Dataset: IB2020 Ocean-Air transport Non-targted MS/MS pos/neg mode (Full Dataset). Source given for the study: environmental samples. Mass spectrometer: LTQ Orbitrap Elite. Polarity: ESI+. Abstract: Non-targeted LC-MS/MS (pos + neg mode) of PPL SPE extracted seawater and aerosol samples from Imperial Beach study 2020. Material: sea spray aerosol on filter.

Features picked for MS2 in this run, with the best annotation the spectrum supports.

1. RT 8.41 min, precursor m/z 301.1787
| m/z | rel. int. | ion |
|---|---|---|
| 301.179 | 100 | precursor |
| 255.173 | 41 | C18H23O+ (CH2O2 lost) |
| 237.163 | 2 | C18H21+ (CH2O2 + H2O lost) |
| 211.147 | 2 | C16H19+ (C3H6O3 lost) |
| 173.095 | 2 | C12H13O+ |
| 143.085 | 2 | C11H11+ |
| 131.085 | 21 | C10H11+ |
| 109.101 | 7 | C8H13+ |
ID: The ion is C19H25O3+.

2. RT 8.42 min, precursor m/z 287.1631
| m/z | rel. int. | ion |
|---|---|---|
| 287.163 | 99 | precursor |
| 241.158 | 21 | C17H21O+ (CH2O2 lost) |
| 185.095 | 6 | C13H13O+ |
| 171.080 | 6 | C12H11O+ |
| 159.080 | 100 | C11H11O+ |
ID: The ion is C18H23O3+.

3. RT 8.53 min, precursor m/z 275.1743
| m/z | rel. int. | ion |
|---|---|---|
| 257.188 | 6 |  |
| 257.153 | 5 |  |
| 182.117 | 100 | C10H16NO2+ (C6H7N lost) |
| 174.054 | 19 | C10H8NO2+ |
| 102.127 | 7 | C6H16N+ |
| 98.023 | 57 | C4H4NO2+ |
| 85.101 | 13 | C6H13+ |
ID: Ion C16H23N2O2+, likely [M+H]+ of C16H22N2O2; structure open.

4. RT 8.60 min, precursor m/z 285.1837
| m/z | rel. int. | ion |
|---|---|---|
| 285.184 | 100 | precursor |
| 267.173 | 22 | C19H23O+ (H2O lost) |
| 267.139 | 10 |  |
| 267.099 | 5 |  |
| 257.188 | 5 | C18H25O+ (CO lost) |
| 257.153 | 5 | C17H21O2+ (C2H4 lost) |
| 257.116 | 5 |  |
| 253.085 | 3 |  |
| 243.172 | 4 |  |
| 243.137 | 13 | C16H19O2+ (C3H6 lost) |
| 243.099 | 4 |  |
| 239.178 | 15 | C18H23+ (CH2O2 lost) |
| 239.143 | 6 | C17H19O+ (C2H6O lost) |
| 229.121 | 5 | C15H17O2+ (C4H8 lost) |
| 227.141 | 4 |  |
| 225.162 | 5 | C17H21+ (C2H4O2 lost) |
| 225.127 | 17 | C16H17O+ (C3H8O lost) |
| 215.105 | 4 | C14H15O2+ (C5H10 lost) |
| 211.110 | 3 | C15H15O+ (C4H10O lost) |
| 207.116 | 3 | C16H15+ (C3H10O2 lost) |
| 203.106 | 7 | C13H15O2+ (C6H10 lost) |
| 197.132 | 13 | C15H17+ (C4H8O2 lost) |
| 171.115 | 4 | C13H15+ |
| 165.089 | 4 | C10H13O2+ |
| 133.100 | 3 | C10H13+ |
| 109.100 | 4 | C8H13+ |
| 95.085 | 4 | C7H11+ |
| 85.064 | 6 | C5H9O+ |
ID: The ion is C19H25O2+.

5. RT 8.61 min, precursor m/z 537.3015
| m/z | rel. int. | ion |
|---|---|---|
| 537.302 | 100 | precursor |
| 519.291 | 86 | C27H44NaO8+ (H2O lost) |
| 447.270 | 7 | C24H40NaO6+ (C3H6O3 lost) |
| 429.259 | 5 | C24H38NaO5+ |
| 393.187 | 11 | C19H30NaO7+ |
| 321.202 | 10 | C17H30NaO4+ |
ID: Ion C27H46NaO9+, likely [M+Na]+ of C27H46O9; structure open.

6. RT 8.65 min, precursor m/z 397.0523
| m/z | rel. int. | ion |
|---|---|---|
| 397.051 | 20 | precursor |
| 379.313 | 13 |  |
| 208.013 | 100 | C8H6ClF3N+ from *CCc1ncc(C(F)(F)F)cc1Cl |
| 190.047 | 10 | C8H7F3NO+ from *NC(=O)c1ccccc1C(F)(F)F |
| 173.020 | 78 | C8H4F3O+ from *C(=O)c1ccccc1C(F)(F)F |
| 170.041 | 11 | C8H6F2NO+ |
ID: C16H11ClF6N2O, seen as [M+H]+; assigned to Fluopyram, O=C(NCCc1ncc(C(F)(F)F)cc1Cl)c1ccccc1C(F)(F)F.
Ranked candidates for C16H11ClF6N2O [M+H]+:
Fluopyram, O=C(NCCc1ncc(C(F)(F)F)cc1Cl)c1ccccc1C(F)(F)F (0.93)
not listed (0.07)

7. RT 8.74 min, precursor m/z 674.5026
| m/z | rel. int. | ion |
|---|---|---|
| 233.174 | 7 | C12H25O4+ |
| 175.132 | 27 | C9H19O3+ |
| 117.091 | 100 | C6H13O2+ |
| 115.075 | 15 | C6H11O2+ |
| 99.080 | 7 | C6H11O+ |
| 63.936 | 4 |  |
| 59.049 | 77 | C3H7O+ |
| 57.034 | 7 | C3H5O+ |
ID: C33H68O12, seen as [M+NH4]+; assigned to PPG (11), CC(O)COC(C)COC(C)COC(C)COC(C)COC(C)COC(C)COC(C)COC(C)COC(C)COC(C)CO.
Ranked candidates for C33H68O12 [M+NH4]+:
PPG (11), CC(O)COC(C)COC(C)COC(C)COC(C)COC(C)COC(C)COC(C)COC(C)COC(C)COC(C)CO (0.93)
not listed (0.07)

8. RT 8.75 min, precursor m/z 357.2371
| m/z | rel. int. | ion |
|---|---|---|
| 357.237 | 20 | precursor |
| 326.215 | 7 |  |
| 325.211 | 100 | C17H29N2O4+ (CH4O lost) |
| 255.170 | 16 | C13H23N2O3+ |
ID: The ion is C18H33N2O5+.

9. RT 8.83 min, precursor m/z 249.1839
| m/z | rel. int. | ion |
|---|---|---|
| 249.184 | 100 | precursor |
| 231.174 | 20 | C16H23O+ (H2O lost) |
| 231.137 | 2 |  |
| 221.189 | 12 | C15H25O+ (CO lost) |
| 213.163 | 22 | C16H21+ (2 H2O lost) |
| 207.174 | 7 | C14H23O+ (C2H2O lost) |
| 207.137 | 1 | C13H19O2+ (C3H6 lost) |
| 203.179 | 11 | C15H23+ (CH2O2 lost) |
| 203.143 | 1 | C14H19O+ (C2H6O lost) |
| 189.163 | 6 | C14H21+ (C2H4O2 lost) |
| 189.126 | 1 | C13H17O+ (C3H8O lost) |
| 179.142 | 1 | C12H19O+ (C4H6O lost) |
| 177.163 | 5 | C13H21+ (C3H4O2 lost) |
| 173.132 | 4 | C13H17+ (C3H8O2 lost) |
| 171.116 | 2 | C13H15+ (C3H10O2 lost) |
| 165.127 | 4 | C11H17O+ (C5H8O lost) |
| 163.148 | 8 | C12H19+ (C4H6O2 lost) |
| 161.132 | 4 | C12H17+ (C4H8O2 lost) |
| 149.132 | 1 | C11H17+ |
| 147.116 | 4 | C11H15+ |
| 133.101 | 4 | C10H13+ |
| 123.116 | 1 | C9H15+ |
| 121.101 | 2 | C9H13+ |
| 119.085 | 1 | C9H11+ |
| 109.101 | 1 | C8H13+ |
| 107.085 | 2 | C8H11+ |
| 95.085 | 2 | C7H11+ |
| 81.070 | 1 | C6H9+ |
ID: The ion is C16H25O2+.

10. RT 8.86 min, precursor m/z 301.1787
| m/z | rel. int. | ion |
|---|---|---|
| 301.180 | 100 | precursor |
| 290.016 | 3 |  |
| 283.206 | 6 |  |
| 283.169 | 15 |  |
| 283.133 | 4 |  |
| 273.185 | 4 |  |
| 259.169 | 3 |  |
| 259.132 | 3 | C16H19O3+ (C3H6 lost) |
| 255.211 | 2 |  |
| 255.174 | 20 | C18H23O+ (CH2O2 lost) |
| 255.137 | 3 | C17H19O2+ (C2H6O lost) |
| 241.195 | 4 |  |
| 241.159 | 4 |  |
| 241.122 | 3 | C16H17O2+ (C3H8O lost) |
| 241.085 | 2 |  |
| 240.231 | 7 |  |
| 227.178 | 4 | C17H23+ (C2H2O3 lost) |
| 227.143 | 3 |  |
| 213.128 | 4 |  |
| 199.112 | 3 | C14H15O+ |
| 185.096 | 3 | C13H13O+ |
| 173.095 | 32 | C12H13O+ |
| 145.101 | 3 | C11H13+ |
| 135.117 | 3 | C10H15+ |
| 129.055 | 2 | C6H9O3+ |
| 125.096 | 2 | C8H13O+ |
| 109.101 | 2 | C8H13+ |
| 95.085 | 2 | C7H11+ |
ID: The ion is C19H25O3+.
Ranked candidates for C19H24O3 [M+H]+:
Angustanoic acid G, CC(=O)c1ccc2c(c1)CCC1C(C)(C(=O)O)CCCC21C (0.12)
CC(C)c1ccc2c(c1)C(=O)CC1C(C(=O)O)CCCC21C (0.03)
not listed (0.85)

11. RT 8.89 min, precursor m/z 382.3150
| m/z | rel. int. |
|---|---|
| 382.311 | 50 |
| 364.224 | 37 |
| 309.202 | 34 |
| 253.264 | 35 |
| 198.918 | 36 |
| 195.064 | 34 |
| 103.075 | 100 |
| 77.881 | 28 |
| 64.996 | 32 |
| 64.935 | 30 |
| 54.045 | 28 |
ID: No confident match or formula.

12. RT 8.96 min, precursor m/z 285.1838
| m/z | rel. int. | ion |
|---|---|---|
| 285.183 | 100 | precursor |
| 267.173 | 17 | C19H23O+ (H2O lost) |
| 267.136 | 5 |  |
| 257.152 | 5 | C17H21O2+ (C2H4 lost) |
| 247.226 | 3 |  |
| 243.173 | 3 | C17H23O+ (C2H2O lost) |
| 243.137 | 7 | C16H19O2+ (C3H6 lost) |
| 239.178 | 12 | C18H23+ (CH2O2 lost) |
| 239.142 | 6 | C17H19O+ (C2H6O lost) |
| 229.216 | 17 |  |
| 225.162 | 5 |  |
| 225.127 | 18 | C16H17O+ (C3H8O lost) |
| 211.205 | 10 |  |
| 197.132 | 7 | C15H17+ (C4H8O2 lost) |
| 137.132 | 6 | C10H17+ |
| 123.116 | 11 | C9H15+ |
| 111.116 | 8 | C8H15+ |
| 109.100 | 14 | C8H13+ |
| 97.100 | 5 | C7H13+ |
| 95.085 | 21 | C7H11+ |
| 89.059 | 4 |  |
| 85.101 | 16 | C6H13+ |
| 85.064 | 12 | C5H9O+ |
| 83.085 | 4 | C6H11+ |
| 81.069 | 11 | C6H9+ |
| 71.085 | 17 | C5H11+ |
| 69.069 | 6 | C5H9+ |
| 57.070 | 7 | C4H9+ |
ID: The ion is C19H25O2+.
Ranked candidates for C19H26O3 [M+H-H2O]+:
formestane, CC12CCC3C(CCC4=C(O)C(=O)CCC43C)C1CCC2=O (0.14)
not listed (0.86)

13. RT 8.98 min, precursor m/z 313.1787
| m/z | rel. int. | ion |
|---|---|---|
| 313.178 | 71 | precursor |
| 267.173 | 18 | C19H23O+ (CH2O2 lost) |
| 211.111 | 6 | C15H15O+ |
| 197.095 | 6 | C14H13O+ |
| 185.095 | 100 | C13H13O+ |
ID: The ion is C20H25O3+.

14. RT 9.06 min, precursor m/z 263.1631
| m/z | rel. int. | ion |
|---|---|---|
| 263.163 | 100 | precursor |
| 245.186 | 2 |  |
| 245.153 | 28 | C16H21O2+ (H2O lost) |
| 235.113 | 1 |  |
| 217.158 | 10 | C15H21O+ (CH2O2 lost) |
| 205.122 | 5 | C13H17O2+ (C3H6O lost) |
| 203.142 | 3 | C14H19O+ (C2H4O2 lost) |
| 189.127 | 2 | C13H17O+ (C3H6O2 lost) |
| 147.116 | 1 | C11H15+ |
| 147.080 | 3 | C10H11O+ |
ID: Ion C16H23O3+, likely [M+H]+ of C16H22O3; structure open.

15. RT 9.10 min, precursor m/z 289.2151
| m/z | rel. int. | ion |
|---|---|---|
| 289.215 | 100 | precursor |
| 271.204 | 13 | C19H27O+ (H2O lost) |
| 271.169 | 41 |  |
| 243.210 | 96 | C18H27+ (CH2O2 lost) |
| 243.176 | 14 |  |
| 233.152 | 5 | C15H21O2+ (C4H8 lost) |
| 219.137 | 4 | C14H19O2+ (C5H10 lost) |
| 205.121 | 9 | C13H17O2+ (C6H12 lost) |
| 193.121 | 6 | C12H17O2+ (C7H12 lost) |
| 187.147 | 7 | C14H19+ |
| 175.057 | 4 |  |
| 159.116 | 13 | C12H15+ |
| 153.091 | 4 | C9H13O2+ |
| 147.116 | 4 | C11H15+ |
| 135.116 | 12 | C10H15+ |
| 133.100 | 5 | C10H13+ |
| 123.116 | 5 | C9H15+ |
| 109.101 | 6 | C8H13+ |
| 107.085 | 6 | C8H11+ |
| 95.085 | 4 | C7H11+ |
ID: The ion is C19H29O2+.

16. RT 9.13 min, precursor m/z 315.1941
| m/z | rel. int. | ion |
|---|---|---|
| 315.194 | 92 | precursor |
| 269.189 | 13 | C19H25O+ (CH2O2 lost) |
| 227.143 | 6 | C16H19O+ (C4H8O2 lost) |
| 199.111 | 5 | C14H15O+ |
| 188.114 | 11 |  |
| 187.111 | 100 | C13H15O+ |
ID: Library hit: 1,4a-dimethyl-9-oxo-7-propan-2-yl-3,4,10,10a-tetrahydro-2H-phenanthrene-1-carboxylic acid; C20H26O3; [M+H]+; CC(C)c1ccc2c(c1)C(=O)CC1C(C)(C(=O)O)CCCC21C.

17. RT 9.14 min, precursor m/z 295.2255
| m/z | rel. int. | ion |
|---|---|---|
| 295.227 | 100 | precursor |
| 277.215 | 41 | C18H29O2+ (H2O lost) |
| 277.160 | 4 |  |
| 259.205 | 7 | C18H27O+ (2 H2O lost) |
| 249.221 | 5 | C17H29O+ (CH2O2 lost) |
| 239.163 | 10 | C14H23O3+ (C4H8 lost) |
| 231.210 | 6 | C17H27+ (CH2O2 + H2O lost) |
| 179.142 | 25 | C12H19O+ |
| 165.127 | 5 | C11H17O+ |
| 161.132 | 6 | C12H17+ |
| 151.112 | 5 | C10H15O+ |
| 149.132 | 11 | C11H17+ |
| 147.116 | 5 | C11H15+ |
| 137.096 | 4 | C9H13O+ |
| 135.116 | 4 | C10H15+ |
| 133.101 | 5 | C10H13+ |
| 127.111 | 7 | C8H15O+ |
| 123.116 | 4 | C9H15+ |
| 121.101 | 6 | C9H13+ |
| 119.085 | 4 | C9H11+ |
| 111.080 | 4 | C7H11O+ |
| 109.101 | 11 | C8H13+ |
| 107.085 | 4 | C8H11+ |
| 95.085 | 7 | C7H11+ |
| 93.069 | 4 | C7H9+ |
| 83.085 | 4 | C6H11+ |
| 83.049 | 9 | C5H7O+ |
| 81.070 | 5 | C6H9+ |
ID: Ion C18H31O3+, likely [M+H]+ of C18H30O3; structure open.

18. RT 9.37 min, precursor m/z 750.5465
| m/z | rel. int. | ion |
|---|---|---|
| 609.462 | 4 |  |
| 592.439 | 7 | C32H58N5O5+ |
| 524.379 | 32 | C27H50N5O5+ |
| 521.404 | 9 | C29H53N4O4+ |
| 496.384 | 21 | C26H50N5O4+ |
| 479.358 | 36 | C26H47N4O4+ |
| 453.342 | 13 | C24H45N4O4+ |
| 451.363 | 6 | C25H47N4O3+ |
| 425.348 | 8 |  |
| 411.295 | 69 | C21H39N4O4+ |
| 408.321 | 24 | C23H42N3O3+ |
| 383.300 | 25 | C20H39N4O3+ |
| 366.274 | 37 | C20H36N3O3+ |
| 340.258 | 75 | C18H34N3O3+ |
| 298.211 | 100 | C15H28N3O3+ |
| 295.237 | 33 | C17H31N2O2+ |
| 267.242 | 14 | C16H31N2O+ |
| 253.190 | 21 | C14H25N2O2+ |
| 227.175 | 89 | C12H23N2O2+ |
| 199.180 | 21 | C11H23N2O+ |
| 185.128 | 22 | C9H17N2O2+ |
| 157.133 | 5 | C8H17N2O+ |
| 86.096 | 22 | C5H12N+ |
ID: Ion C39H72N7O7+, likely [M+H]+ of C39H71N7O7; structure open. Class: Carboxylic acids and derivatives.
Ranked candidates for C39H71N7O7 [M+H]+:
CC(C)CC1NC(=O)C(C)NC(=O)C(CC(C)C)NC(=O)C(CC(C)C)NC(=O)C(CC(C)C)NC(=O)C(CC(C)C)NC(=O)C(CC(C)C)NC1=O (in silico) (0.13)
not listed (0.87)

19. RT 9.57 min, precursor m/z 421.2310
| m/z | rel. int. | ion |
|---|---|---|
| 421.231 | 100 | precursor |
| 322.146 | 11 |  |
| 321.143 | 79 | C12H27NaO6P+ |
| 221.054 | 22 | C6H15NaO5P+ |
| 203.044 | 14 | C6H13NaO4P+ |
| 146.981 | 50 | C2H5NaO4P+ |
ID: Ion C18H39NaO7P+, likely [M+Na]+ of C18H39O7P; structure open.
Ranked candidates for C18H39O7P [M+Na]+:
Tri(butoxyethyl)phosphate, CCCCOCCOP(=O)(OCCOCCCC)OCCOCCCC (0.17)
not listed (0.83)

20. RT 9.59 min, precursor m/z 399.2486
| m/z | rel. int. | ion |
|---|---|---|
| 299.161 | 17 | C12H28O6P+ |
| 199.072 | 100 | C6H16O5P+ |
| 143.010 | 23 | C2H8O5P+ |
| 124.999 | 6 | C2H6O4P+ |
| 101.096 | 31 | C6H13O+ |
| 98.984 | 9 | H4O4P+ |
| 83.085 | 18 | C6H11+ |
| 57.070 | 12 | C4H9+ |
| 55.055 | 4 |  |
ID: [M+H]+, C18H39O7P, CCCCOCCOP(=O)(OCCOCCCC)OCCOCCCC, Tri(butoxyethyl)phosphate [level 2] Isomers are not excluded.

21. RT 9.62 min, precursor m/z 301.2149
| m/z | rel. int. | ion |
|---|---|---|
| 301.215 | 100 | precursor |
| 284.160 | 3 |  |
| 283.205 | 7 | C20H27O+ (H2O lost) |
| 283.170 | 6 |  |
| 273.221 | 3 | C19H29O+ (CO lost) |
| 259.168 | 2 | C17H23O2+ (C3H6 lost) |
| 255.210 | 10 | C19H27+ (CH2O2 lost) |
| 255.174 | 4 | C18H23O+ (C2H6O lost) |
| 245.153 | 3 | C16H21O2+ (C4H8 lost) |
| 241.158 | 3 | C17H21O+ (C3H8O lost) |
| 240.231 | 6 |  |
| 227.142 | 2 | C16H19O+ (C4H10O lost) |
| 217.122 | 3 | C14H17O2+ (C6H12 lost) |
| 213.127 | 2 | C15H17O+ (C5H12O lost) |
| 199.147 | 2 | C15H19+ |
| 193.121 | 3 | C12H17O2+ |
| 191.106 | 2 | C12H15O2+ |
| 187.111 | 3 | C13H15O+ |
| 173.132 | 3 | C13H17+ |
| 161.131 | 2 | C12H17+ |
| 159.116 | 2 | C12H15+ |
| 157.101 | 2 | C12H13+ |
| 147.116 | 3 | C11H15+ |
| 135.116 | 2 | C10H15+ |
| 133.101 | 2 | C10H13+ |
| 123.116 | 7 | C9H15+ |
| 109.101 | 7 | C8H13+ |
| 95.085 | 2 | C7H11+ |
ID: The ion is C20H29O2+.

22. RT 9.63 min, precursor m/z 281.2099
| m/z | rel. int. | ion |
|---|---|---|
| 281.211 | 100 | precursor |
| 263.200 | 87 | C17H27O2+ (H2O lost) |
| 263.163 | 33 |  |
| 263.144 | 64 |  |
| 263.105 | 27 |  |
| 253.158 | 45 |  |
| 253.120 | 31 |  |
| 253.083 | 26 |  |
| 239.141 | 28 |  |
| 239.105 | 35 |  |
| 231.209 | 24 |  |
| 225.125 | 27 |  |
| 225.089 | 27 |  |
| 221.131 | 27 |  |
| 195.136 | 49 | C12H19O2+ (C5H10O lost) |
| 175.146 | 25 |  |
| 155.085 | 23 |  |
| 147.116 | 39 | C11H15+ |
| 137.095 | 34 | C9H13O+ |
| 133.101 | 26 | C10H13+ |
| 123.117 | 40 | C9H15+ |
| 121.100 | 30 | C9H13+ |
| 119.084 | 26 | C9H11+ |
| 109.100 | 51 | C8H13+ |
| 107.085 | 37 | C8H11+ |
| 95.085 | 47 | C7H11+ |
| 83.085 | 33 | C6H11+ |
| 81.069 | 39 | C6H9+ |
ID: The ion is C17H29O3+.
Ranked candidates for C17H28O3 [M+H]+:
10,11-Epoxy-7-ethyl-3,11-dimethyl-2,6-tridecadienoate, CCC(=CCCC(C)=CC(=O)O)CCC1OC1(C)CC (0.10)
CC(=O)OCC=C(C)CCC1C2(C)CCC(O2)C1(C)C (0.06)
3-hydroxy-5,9,13-trimethyltetradeca-4,8,12-trienoic acid, CC(C)=CCCC(C)=CCCC(C)=CC(O)CC(=O)O (0.04)
not listed (0.80)
